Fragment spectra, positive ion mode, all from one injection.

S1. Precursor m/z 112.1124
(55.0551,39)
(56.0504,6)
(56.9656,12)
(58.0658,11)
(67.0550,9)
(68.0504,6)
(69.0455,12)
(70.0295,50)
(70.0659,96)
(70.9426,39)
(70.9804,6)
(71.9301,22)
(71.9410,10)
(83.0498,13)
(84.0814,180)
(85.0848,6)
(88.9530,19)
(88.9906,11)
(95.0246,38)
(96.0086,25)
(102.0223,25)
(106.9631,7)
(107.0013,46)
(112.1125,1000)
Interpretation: Composition C7H14N+; not identified further. Retention time: 25 s.
Fragment ions: m/z 55.0551 C4H7+ loss of C3H7N; m/z 58.0658 C3H8N+ loss of C4H6; m/z 67.0550 C5H7+ loss of C2H7N; m/z 70.0659 C4H8N+ loss of C3H6; m/z 84.0814 C5H10N+ loss of C2H4; m/z 112.1125 C7H14N+ (precursor)

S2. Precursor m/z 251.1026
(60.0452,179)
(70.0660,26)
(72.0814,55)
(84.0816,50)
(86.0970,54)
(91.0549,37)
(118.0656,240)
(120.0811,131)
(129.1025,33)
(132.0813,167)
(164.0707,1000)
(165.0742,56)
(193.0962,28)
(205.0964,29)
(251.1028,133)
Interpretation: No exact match. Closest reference: Ser-phe, NC(CO)C(=O)NC(Cc1ccccc1)C(=O)O ([M+H]+ 253.1183), shifted by -2.0157 (-H2). Ion C12H15N2O4+, neutral C12H14N2O4. Treat the relationship as a lead only. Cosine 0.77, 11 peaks. Retention time: 35 s.
Fragment ions: m/z 60.0452 C2H6NO+ loss of C10H9NO3; m/z 70.0660 C4H8N+ loss of C8H7NO4; m/z 72.0814 C4H10N+ loss of C8H5NO4; m/z 84.0816 C5H10N+ loss of C7H5NO4; m/z 118.0656 C8H8N+ loss of C4H7NO4; m/z 120.0811 C8H10N+ loss of C4H5NO4; m/z 164.0707 C9H10NO2+ loss of C3H5NO2; m/z 251.1028 C12H15N2O4+ (precursor)

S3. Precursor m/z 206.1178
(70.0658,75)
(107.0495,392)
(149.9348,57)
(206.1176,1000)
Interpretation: Composition C12H16NO2+; not identified further. Retention time: 37 s.
Fragment ions: m/z 70.0658 C4H8N+ loss of C8H8O2; m/z 107.0495 C7H7O+ loss of C5H9NO; m/z 206.1176 C12H16NO2+ (precursor)

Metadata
Species: Rattus norvegicus
Mass spectrometer: Q Exactive
Treatment: prebiotic diet (GOS and polydextrose)
Strain: Sprague Dawley
Sleep: sleep deprivation
Latitude and longitude as deposited: 42.06 N, 87.67 W
Time: time point 4
Extract: methanol-water methanol-water (1:1)
Method: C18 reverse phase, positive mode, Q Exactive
Material: feces
Study: ONR Primary - Stool and Plasma
